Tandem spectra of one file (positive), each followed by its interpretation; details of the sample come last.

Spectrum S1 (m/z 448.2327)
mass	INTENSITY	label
57.071	4	C4H9+
74.097	59	C4H12N+
122.096	6	C8H12N+
211.120	4
218.151	10
218.178	8
220.133	15	C13H18NO2+
303.336	4
419.841	3
430.225	4
436.395	3
448.233	100	precursor
Formula only (level 4): C24H33NO7, [M+H]+. Eluted at 3.1 min.

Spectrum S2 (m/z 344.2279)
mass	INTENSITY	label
74.097	16
87.044	3
89.060	100	C4H9O2+ (piece *CCOCCO)
133.086	46	C6H13O3+ (piece *CCOCCOCCO)
177.112	10	C8H17O4+ (piece *CCOCCOCCOCCO)
327.202	6	C14H31O8+ (NH3 lost)
344.223	4
Best structure, with high confidence: heptaethylene glycol, OCCOCCOCCOCCOCCOCCOCCO (C14H30O8, [M+NH4]+). Class: Organooxygen compounds. (p = 0.94). Eluted at 2.5 min.
Structure candidates for C14H30O8 [M+NH4]+, most likely first: heptaethylene glycol, OCCOCCOCCOCCOCCOCCOCCO, p=0.94; something else, p=0.06

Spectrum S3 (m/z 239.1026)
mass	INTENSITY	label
93.070	2	C7H9+
105.070	3	C8H9+
107.086	2	C8H11+
109.065	2	C7H9O+
119.086	4	C9H11+
121.065	3	C8H9O+
123.081	4	C8H11O+
133.064	3	C9H9O+
133.076	5	C8H9N2+
133.101	3	C10H13+
135.081	2	C9H11O+
137.060	2	C8H9O2+
137.097	2	C9H13O+
147.056	4	C8H7N2O+ (C3H8O3 lost)
147.081	4	C10H11O+ (CH4N2O3 lost)
149.096	2	C10H13O+ (CH2N2O3 lost)
151.076	4	C9H11O2+ (C2H4N2O2 lost)
161.071	41	C9H9N2O+ (C2H6O3 lost)
161.095	2
165.092	3	C10H13O2+ (CH2N2O2 lost)
175.075	3
175.111	3
177.090	2
179.083	13	C9H11N2O2+ (C2H4O2 lost)
179.106	3
180.089	8	C9H12N2O2+•
189.066	7	C10H9N2O2+ (CH6O2 lost)
193.083	2
193.098	8	C10H13N2O2+ (CH2O2 lost)
193.120	2
194.105	4
207.077	12	C10H11N2O3+ (CH4O lost)
211.075	2
211.112	3
221.094	11
239.103	100	precursor
C11H15N2O4+; most likely C11H14N2O4 as [M+H]+. No structure assigned. (p = 0.95). Eluted at 3.5 min.
Structure candidates for C11H14N2O4 [M+H]+, most likely first: 3-[5-(3-methoxy-3-oxopropyl)pyrazin-2-yl]propanoic acid, COC(=O)CCc1cnc(CCC(=O)O)cn1, p=0.17; something else, p=0.83

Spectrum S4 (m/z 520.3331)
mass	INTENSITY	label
57.070	3
73.065	2
74.097	18
87.045	8	C4H7O2+
89.060	100	C4H9O2+
133.086	44	C6H13O3+
177.112	8	C8H17O4+
Composition C22H50NO12+; not identified further. (p = 0.98). Eluted at 3.6 min.

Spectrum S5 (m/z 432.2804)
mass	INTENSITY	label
57.071	3
74.097	34
87.045	4
89.060	100	C4H9O2+
133.086	46	C6H13O3+
177.112	10	C8H17O4+
Composition C18H42NO10+; not identified further. Class: Organooxygen compounds. (p = 1.00). Eluted at 3.1 min.

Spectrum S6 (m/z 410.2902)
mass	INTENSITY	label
57.071	10	C4H9+
69.034	2
74.097	100	C4H12N+
93.070	2
219.240	5
252.160	11	C14H22NO3+
329.138	2
347.150	2
392.279	5
410.290	63	precursor
Composition C23H40NO5+; not identified further. (p = 0.99). Eluted at 4.4 min.

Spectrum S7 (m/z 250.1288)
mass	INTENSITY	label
56.050	2
74.061	8	C3H8NO+
83.050	3
84.045	7	C4H6NO+
96.045	9	C5H6NO+
98.060	14	C5H8NO+
109.029	3
110.060	4
111.044	6	C6H7O2+
113.060	3
116.071	4	C5H10NO2+
122.061	2
126.055	19	C6H8NO2+
128.071	2
138.055	100	C7H8NO2+
140.071	8	C7H10NO2+
141.055	3
150.055	5	C8H8NO2+
158.081	3
158.096	2
162.128	2
168.066	24	C8H10NO3+ (C2H10O3 lost)
172.096	2
176.107	3
177.115	2
182.081	3
190.123	4
200.091	3
204.102	6
204.138	3
206.118	4
218.102	5
222.112	3
232.094	7
232.139	7
244.948	4
C10H20NO6+; most likely C10H19NO6 as [M+H]+. No structure assigned. (p = 0.94). Eluted at 1.0 min.

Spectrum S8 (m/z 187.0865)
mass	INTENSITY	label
54.035	8	C3H4N+
55.935	17
72.937	3
74.953	2
88.022	6
90.948	6
91.054	3
105.935	6
113.964	3
118.943	5
123.945	6
128.062	2
128.951	8
131.086	8	C10H11+ (CN2O lost)
134.060	50	C8H8NO+ (C3H3N lost)
134.962	2
135.945	3
136.953	4
141.069	4
143.085	2
144.093	2
145.101	4
146.060	100	C9H8NO+ (C2H3N lost)
146.961	7
153.956	3
159.080	9
159.117	9
163.940	7
172.088	4
181.951	11
187.088	9	precursor
Composition C11H11N2O+; not identified further. (p = 1.00). Eluted at 3.9 min.

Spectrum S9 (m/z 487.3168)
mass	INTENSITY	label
57.071	5	C4H9+
74.097	44	C4H12N+
75.100	6
91.055	3	C7H7+
93.070	9	C7H9+
95.050	3	C6H7O+
95.086	3	C7H11+
104.881	2
107.086	5	C8H11+
119.086	3	C9H11+
121.102	4	C9H13+
134.096	5	C9H12N+
138.091	4	C8H12NO+
149.097	3	C10H13O+
152.107	23	C9H14NO+
155.085	2
159.082	3
215.107	3	C14H15O2+
218.089	15
285.197	6	C18H25N2O+
303.206	17
303.321	4
321.217	5	C18H29N2O3+
440.078	2
441.312	4	C27H41N2O3+ (CH2O2 lost)
451.296	7	C28H39N2O3+ (2 H2O lost)
469.305	35
487.317	100	precursor
Composition C28H43N2O5+; not identified further. (p = 0.98). Eluted at 5.1 min.

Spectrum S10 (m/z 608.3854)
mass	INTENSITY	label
53.913	3
74.097	12
87.044	10	C4H7O2+
89.060	100	C4H9O2+
133.086	46	C6H13O3+
177.112	9	C8H17O4+
204.942	3
217.044	30
270.869	3
303.321	6
308.011	3
491.934	3
549.190	3
Composition C26H58NO14+; not identified further. (p = 0.99). Eluted at 3.9 min.

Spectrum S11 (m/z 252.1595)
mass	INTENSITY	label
63.038	1
93.070	1	C7H9+
107.086	3	C8H11+
110.061	1	C6H8NO+
119.086	1	C9H11+
135.080	2	C9H11O+
148.111	1
150.092	2	C9H12NO+
152.071	1	C8H10NO2+
159.081	1	C11H11O+ (C3H11NO2 lost)
160.113	3	C11H14N+ (C3H8O3 lost)
162.092	1	C10H12NO+ (C4H10O2 lost)
164.107	2	C10H14NO+ (C4H8O2 lost)
165.115	5	C10H15NO+•
174.127	1	C12H16N+ (C2H6O3 lost)
178.086	4	C10H12NO2+ (C4H10O lost)
178.122	3	C11H16NO+ (C3H6O2 lost)
179.131	1	C11H17NO+•
188.070	1
188.108	1	C12H14NO+ (C2H8O2 lost)
191.107	1	C12H15O2+ (C2H7NO lost)
192.102	2	C11H14NO2+ (C3H8O lost)
192.138	3	C12H18NO+ (C2H4O2 lost)
194.154	1	C12H20NO+ (C2H2O2 lost)
202.123	2	C13H16NO+ (CH6O2 lost)
206.082	4
206.118	3	C12H16NO2+ (C2H6O lost)
216.102	1
219.161	3
220.097	2
220.133	2	C13H18NO2+ (CH4O lost)
234.076	2
234.112	6
234.150	6	C14H20NO2+ (H2O lost)
235.110	1
252.160	100	precursor
Composition C14H22NO3+; not identified further. (p = 0.99). Eluted at 1.7 min.

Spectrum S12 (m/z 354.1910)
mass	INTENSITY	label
57.071	9	C4H9+
59.050	12	C3H7O+
74.097	100
83.050	3
93.070	3
109.065	3
117.091	3
119.086	3
125.060	3
133.101	2
147.081	3
159.080	3
171.080	2
171.117	3
173.096	4	C12H13O+
175.112	4	C12H15O+
189.093	3
218.234	15
229.086	3
229.119	3
231.101	3
245.117	3
246.152	3
248.129	3
272.137	3
273.148	4
290.141	5
291.123	4	C16H19O5+ (C2H9NO lost)
301.143	3
303.331	4
308.149	4
318.137	3
319.154	6	C18H23O5+ (H2O + NH3 lost)
336.146	7
337.126	3
337.165	6	C18H25O6+ (NH3 lost)
Composition C18H28NO6+; not identified further. (p = 0.97). Eluted at 4.6 min.

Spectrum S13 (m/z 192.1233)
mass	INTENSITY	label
58.066	4	C3H8N+
60.045	17	C2H6NO+
70.029	4
70.066	4	C4H8N+
71.050	6	C4H7O+
72.045	5	C3H6NO+
74.061	100	C3H8NO+
82.066	4
84.045	17	C4H6NO+
84.081	4	C5H10N+
85.029	4	C4H5O2+
85.065	4
86.061	10	C4H8NO+
87.045	6	C4H7O2+
88.076	4	C4H10NO+
97.065	8	C6H9O+ (C2H9NO3 lost)
98.061	23	C5H8NO+ (C3H10O3 lost)
99.044	34	C5H7O2+ (C3H11NO2 lost)
100.076	9	C5H10NO+ (C3H8O3 lost)
101.060	3
101.084	9
102.055	5	C4H8NO2+ (C4H10O2 lost)
104.071	8	C4H10NO2+ (C4H8O2 lost)
112.076	3
113.060	8	C6H9O2+ (C2H9NO2 lost)
114.092	5	C6H12NO+ (C2H6O3 lost)
116.071	5	C5H10NO2+ (C3H8O2 lost)
118.086	94	C5H12NO2+ (C3H6O2 lost)
128.071	4	C6H10NO2+ (C2H8O2 lost)
142.086	13	C7H12NO2+ (CH6O2 lost)
143.070	6	C7H11O3+ (CH7NO lost)
146.096	5
160.097	49	C7H14NO3+ (CH4O lost)
164.070	4
174.091	8
192.122	36	precursor
Composition C8H18NO4+; not identified further. (p = 1.00). Eluted at 0.8 min.

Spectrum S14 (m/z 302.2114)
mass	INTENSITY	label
57.070	2	C4H9+
74.097	22	C4H12N+
93.070	1
109.102	1
118.864	1
138.128	1
163.075	1	C10H11O2+
177.091	1	C11H13O2+
228.106	1
302.211	100	precursor
Composition C19H28NO2+; not identified further. (p = 0.97). Eluted at 3.0 min.

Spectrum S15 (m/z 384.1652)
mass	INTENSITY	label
57.071	14	C4H9+
74.097	100
83.049	2
99.044	2
105.070	3
107.086	2
123.081	3
124.076	3
149.060	2
151.075	3
161.096	3
187.113	3
199.112	2
203.107	2
211.114	2
215.106	2
220.098	2
232.096	3
246.117	2
256.103	2
257.117	3
274.110	2
275.092	2
276.087	4
285.113	3
303.122	4
306.099	3
320.114	6	C16H18NO6+ (C2H8O2 lost)
321.097	2
331.120	3
348.108	4
349.088	3
349.130	4
366.116	4
367.140	2
Composition C18H26NO8+; not identified further. (p = 1.00). Eluted at 3.0 min.

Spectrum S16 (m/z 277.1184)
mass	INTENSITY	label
74.097	4	C4H12N+
85.085	2
105.070	2	C8H9+
110.061	2	C6H8NO+
128.019	2
131.085	2	C10H11+
188.106	3
189.055	3	C11H9O3+ (C3H8N2O lost)
190.086	2	C11H12NO2+ (C3H5NO2 lost)
206.117	2
213.103	13	C13H13N2O+ (CH2O2 + H2O lost)
215.119	4	C13H15N2O+ (CH2O3 lost)
231.113	28	C13H15N2O2+ (CH2O2 lost)
232.097	2	C13H14NO3+ (CH3NO lost)
232.134	2
233.128	6	C13H17N2O2+ (CO2 lost)
245.129	3
249.123	3
257.790	2
259.108	23	C14H15N2O3+ (H2O lost)
259.142	4
260.127	3
277.119	100	precursor
Composition C14H17N2O4+; not identified further. (p = 1.00). Eluted at 1.5 min.

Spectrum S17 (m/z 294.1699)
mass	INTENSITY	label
59.050	1	C3H7O+
69.033	1	C4H5O+
74.097	2	C4H12N+
84.045	1	C4H6NO+
93.070	1	C7H9+
96.081	1	C6H10N+
110.061	1	C6H8NO+
120.081	2	C8H10N+
124.076	3	C7H10NO+
150.091	2	C9H12NO+
152.108	1
174.092	1	C11H12NO+
190.085	1
204.101	2
206.082	3	C11H12NO3+ (C5H12O lost)
216.139	1	C14H18NO+ (C2H6O3 lost)
220.096	2
230.080	2
230.154	3	C15H20NO+ (CH2O2 + H2O lost)
232.133	1	C14H18NO2+ (C2H6O2 lost)
234.074	2
234.149	2	C14H20NO2+ (C2H4O2 lost)
248.092	2
248.165	2	C15H22NO2+ (CH2O2 lost)
249.123	2
250.182	2
276.088	3
276.124	4
276.160	5	C16H22NO3+ (H2O lost)
277.119	2
294.169	100	precursor
Composition C16H24NO4+; not identified further. (p = 0.97). Eluted at 1.6 min.

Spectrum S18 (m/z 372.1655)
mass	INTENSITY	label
57.070	7	C4H9+
69.034	3
74.097	100
75.100	2
109.065	2
119.085	2
121.101	2
157.101	2
163.076	2
169.101	2
175.075	3
178.085	2
191.069	3
201.090	3
203.070	2
203.107	3
219.101	3
229.123	2
230.259	2
245.116	3
247.134	2
263.128	2
273.113	6	C16H17O4+ (CH9NO4 lost)
277.106	3
291.122	7
309.131	5
319.118	4	C17H19O6+ (2 H2O + NH3 lost)
337.127	7
Composition C17H26NO8+; not identified further. (p = 0.95). Eluted at 3.6 min.

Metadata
Source given for the study: environmental samples
Acquired on: Q Exactive
Method: LC-MS/MS positive mode, Q Exactive
Setting: CTD cast seawater
Material: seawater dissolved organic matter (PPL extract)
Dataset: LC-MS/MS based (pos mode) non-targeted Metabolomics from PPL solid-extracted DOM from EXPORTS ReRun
Tags: dom, EXPORTS, Marine Metabolomics
